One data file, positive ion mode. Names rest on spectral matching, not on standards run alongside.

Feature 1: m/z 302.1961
Large, > 30 %: 123.1169 [C9H15+] | Medium, 5–30 %: 120.0236; 128.1070 [C7H14NO+]; 184.1697 [C11H22NO+]; 202.1075 [C9H16NO4+]; 241.1435 [C13H21O4+ loss of C2H7NO]; 246.1336 [C11H20NO5+ loss of C4H8] | Small, ≤ 5 %: 162.0761
Interpretation: Likely formula C15H27NO5 ([M+H]+, ion C15H28NO5+). tR 13.4 min.
Structure candidates for C15H27NO5 [M+H]+, most likely first: CC1(C)CC(OC(=O)CCC(=O)O)CC(C)(C)N1CCO (0.15); CC1(C)CC(O)CC(C)(C)N1CCOC(=O)CCC(=O)O (0.08); CCON1C(C)(C)CC(OC(=O)CCC(=O)O)CC1(C)C (0.04); CC(O)N1C(C)(C)CC(OC(=O)CCC(=O)O)CC1(C)C (0.04); something else (0.69)

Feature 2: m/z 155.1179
Large, > 30 %: 112.0757 [C6H10NO+ loss of C2H5N] | Medium, 5–30 %: 85.0839; 120.0237; 137.1076 [C8H13N2+ loss of H2O]; 138.0744 | Small, ≤ 5 %: 50.9654; 53.0628; 80.9508; 84.0687; 89.0225; 92.8962; 94.9376; 138.0915 [C8H12NO+ loss of NH3]; 144.8807
Interpretation: Composition C8H15N2O+; not identified further. Another ion of the same compound would help confirm this. tR 15.3 min.

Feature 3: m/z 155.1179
Large, > 30 %: 112.0757 [C6H10NO+ loss of C2H5N] | Medium, 5–30 %: 120.0237; 136.0056; 137.1073 [C8H13N2+ loss of H2O]; 138.0917 [C8H12NO+ loss of NH3] | Small, ≤ 5 %: 60.0560; 68.0834; 81.8880; 81.9669; 91.9678; 111.0441; 114.1287
Interpretation: Likely formula C8H14N2O ([M+H]+, ion C8H15N2O+). tR 25.8 min.

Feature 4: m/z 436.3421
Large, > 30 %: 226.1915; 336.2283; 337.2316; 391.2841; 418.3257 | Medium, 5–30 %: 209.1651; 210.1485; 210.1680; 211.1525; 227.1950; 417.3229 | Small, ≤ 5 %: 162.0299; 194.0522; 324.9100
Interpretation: No annotation. tR 32.6 min.

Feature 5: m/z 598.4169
Large, > 30 %: 580.4075 [C30H54N5O6+ loss of H2O]; 581.3915 [C30H53N4O7+ loss of NH3] | Medium, 5–30 %: 337.2125 [C18H29N2O4+]; 354.2391 [C18H32N3O4+]; 355.2231 [C18H31N2O5+]; 453.3442 [C24H45N4O4+]; 471.3545 [C24H47N4O5+]; 562.3969 [C30H52N5O5+ loss of 2 H2O]; 563.3812 [C30H51N4O6+ loss of H2O + NH3] | Small, ≤ 5 %: 210.1491; 244.2022; 336.2284; 454.3279
Interpretation: Likely formula C30H55N5O7 ([M+H]+, ion C30H56N5O7+). tR 40.6 min.

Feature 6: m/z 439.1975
Large, > 30 %: 394.1399 [C21H20N3O5+ loss of C2H7N] | Medium, 5–30 %: 377.1128; 411.8646; 412.0941; 422.1134; 422.1710 [C23H24N3O5+ loss of NH3] | Small, ≤ 5 %: 202.0504; 339.2378; 384.7798; 395.0669
Interpretation: Composition C23H27N4O5+; not identified further. tR 50.0 min.

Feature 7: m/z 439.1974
Large, > 30 %: 394.1398 [C21H20N3O5+ loss of C2H7N] | Medium, 5–30 %: 377.1128; 422.1137; 422.1709 [C23H24N3O5+ loss of NH3] | Small, ≤ 5 %: 412.0947
Interpretation: Composition C23H27N4O5+; not identified further. tR 50.4 min.

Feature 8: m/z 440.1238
Large, > 30 %: 440.1239 [C25H18N3O5+ (precursor)] | Medium, 5–30 %: 412.0930 [C23H14N3O5+ loss of C2H4]; 422.1136 [C25H16N3O4+ loss of H2O] | Small, ≤ 5 %: 202.0499 [C11H8NO3+]; 265.0607 [C15H9N2O3+]; 394.0822 [C23H12N3O4+ loss of C2H6O]; 395.0665; 395.1244 [C24H17N3O3+•]; 413.0769; 423.1167
Interpretation: Likely formula C25H17N3O5 ([M+H]+, ion C25H18N3O5+). tR 52.7 min.

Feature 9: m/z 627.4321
Large, > 30 %: 337.2127 [C18H29N2O4+]; 369.2389 [C19H33N2O5+]; 595.4075 [C31H55N4O7+ loss of CH4O]; 609.4232 [C32H57N4O7+ loss of H2O] | Medium, 5–30 %: 210.1493 [C12H20NO2+]; 259.2021 [C13H27N2O3+]; 368.2551 [C19H34N3O4+]; 370.2422; 467.3599; 468.3435 [C25H46N3O5+]; 469.3473; 563.3814 [C30H51N4O6+ loss of C2H8O2]; 596.4108; 610.4263
Interpretation: Likely formula C32H58N4O8 ([M+H]+, ion C32H59N4O8+). tR 55.0 min.
Structure candidates for C32H58N4O8 [M+H]+, most likely first: COC(=O)CCCCC(=O)NCCCCCCNC(=O)CCCCC(=O)NCCCCCCNC(=O)CCCCC(=O)OC (in silico) (0.15); something else (0.85)

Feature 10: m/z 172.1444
Large, > 30 %: 114.0914 [C6H12NO+ loss of C2H6N2]; 154.1337 [C8H16N3+ loss of H2O]; 155.1179 [C8H15N2O+ loss of NH3] | Medium, 5–30 %: 65.9604; 71.0655; 78.0406; 81.9788; 86.9861; 110.1451; 113.0535; 113.1073 [C6H13N2+ loss of C2H5NO]; 136.0056; 154.0611; 162.0157
Interpretation: Likely formula C8H17N3O ([M+H]+, ion C8H18N3O+). tR 55.8 min.

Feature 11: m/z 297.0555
Large, > 30 %: 200.9869 [C9H7Cl2O+ loss of C5H8N2]; 255.0087 [C11H9Cl2N2O+ loss of C3H6] | Medium, 5–30 %: 158.9763 [C7H5Cl2+]; 176.0387 [C11H9Cl+•]; 184.9919 [C9H7Cl2+]; 201.9902; 211.0076 [C11H9Cl2+ loss of C3H6N2O]; 256.0123; 297.0555 [C14H15Cl2N2O+ (precursor)] | Small, ≤ 5 %: 159.9798; 172.9920 [C8H7Cl2+]; 177.0419; 199.0076 [C10H9Cl2+ loss of C4H6N2O]; 229.0182 [C11H11Cl2O+ loss of C3H4N2]
Interpretation: [M+H]+ of imazalil (C14H14Cl2N2O); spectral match. C=CCOC(Cn1ccnc1)c1ccc(Cl)cc1Cl. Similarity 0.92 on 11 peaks. tR 58.1 min.

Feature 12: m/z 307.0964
Large, > 30 %: 121.0285 [C7H5O2+]; 213.0547 [C13H9O3+ loss of C6H6O]; 307.0964 [C19H15O4+ (precursor)] | Small, ≤ 5 %: 278.0804
Interpretation: Likely formula C19H14O4 ([M+H]+, ion C19H15O4+). tR 69.8 min.

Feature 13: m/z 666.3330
Large, > 30 %: 259.1180 [C12H19O6+]; 345.1549 [C16H25O8+]; 363.1654 [C16H27O9+]; 431.1918 [C20H31O10+]; 449.2024 [C20H33O11+]; 517.2288 [C24H37O12+]; 535.2391 [C24H39O13+] | Medium, 5–30 %: 241.1074 [C12H17O5+]; 277.1286 [C12H21O7+]; 346.1582; 432.1953; 450.2056; 536.2425; 603.2656 [C28H43O14+ loss of C2H9NO]
Interpretation: Likely formula C30H48O15 ([M+NH4]+, ion C30H52NO15+). Class: Carboxylic acids and derivatives. tR 71.5 min.
Structure candidates for C30H48O15 [M+NH4]+, most likely first: CCOC(=O)CC(C)OC(=O)CC(C)OC(=O)CC(C)OC(=O)CC(C)OC(=O)CC(C)OC(=O)CC(C)OC(=O)CC(C)O (in silico) (0.17); something else (0.83)

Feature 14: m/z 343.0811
Large, > 30 %: 328.0577 [C17H12O7+•]; 343.0813 [C18H15O7+ (precursor)] | Medium, 5–30 %: 271.0600 [C15H11O5+ loss of C3H4O2]; 297.0756 [C17H13O5+ loss of CH2O2]; 300.0628 [C16H12O6+•]; 315.0862 [C17H15O6+ loss of CO]; 325.0705 [C18H13O6+ loss of H2O] | Small, ≤ 5 %: 211.0238 [C9H7O6+]; 272.0681; 282.0524; 283.0603; 299.0547; 313.0708 [C17H13O6+ loss of CH2O]; 329.0607
Interpretation: Likely formula C18H14O7 ([M+H]+, ion C18H15O7+). tR 73.6 min.

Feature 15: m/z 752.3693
Large, > 30 %: 259.1193 [C12H19O6+]; 345.1567; 363.1673; 431.1941 [C20H31O10+]; 449.2047 [C20H33O11+]; 517.2315 [C24H37O12+]; 535.2419 [C24H39O13+] | Medium, 5–30 %: 241.1086 [C12H17O5+]; 327.1460; 346.1599; 432.1975; 518.2347; 603.2687; 621.2794
Interpretation: Composition C34H58NO17+; not identified further. tR 73.7 min.

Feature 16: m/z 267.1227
Large, > 30 %: 249.1122 [C14H17O4+ loss of H2O] | Medium, 5–30 %: 113.0598 [C6H9O2+]; 119.0492 [C8H7O+]; 131.0703 [C6H11O3+]; 137.0598 [C8H9O2+] | Small, ≤ 5 %: 253.0652
Interpretation: Likely formula C14H18O5 ([M+H]+, ion C14H19O5+). tR 73.9 min.

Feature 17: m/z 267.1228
Large, > 30 %: 119.0492 [C8H7O+]; 249.1123 [C14H17O4+ loss of H2O] | Medium, 5–30 %: 113.0597 [C6H9O2+]; 131.0703 [C6H11O3+]; 137.0598 [C8H9O2+]; 253.0649 | Small, ≤ 5 %: 95.0491 [C6H7O+]; 231.1016; 244.0596
Interpretation: Composition C14H19O5+; not identified further. tR 75.1 min.

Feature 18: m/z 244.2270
Large, > 30 %: 227.2007 [C14H27O2+ loss of NH3] | Medium, 5–30 %: 187.0378; 188.0408; 198.0617; 226.0680; 226.2166 [C14H28NO+ loss of H2O] | Small, ≤ 5 %: 169.0274; 170.0302; 198.0365; 216.0722; 225.0643
Interpretation: Composition C14H30NO2+; not identified further. tR 75.3 min.

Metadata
Source given for the study: environmental samples
Instrument: LTQ Orbitrap Velos Pro
Study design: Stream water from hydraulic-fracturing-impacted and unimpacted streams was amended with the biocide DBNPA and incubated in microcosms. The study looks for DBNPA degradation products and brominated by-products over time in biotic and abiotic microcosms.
Run details: microcosm type: biotic; treatment: DBNPA biocide; material: stream water; health: hydraulic fracturing impacted; time: day 28; setting: Alex Branch stream
Study: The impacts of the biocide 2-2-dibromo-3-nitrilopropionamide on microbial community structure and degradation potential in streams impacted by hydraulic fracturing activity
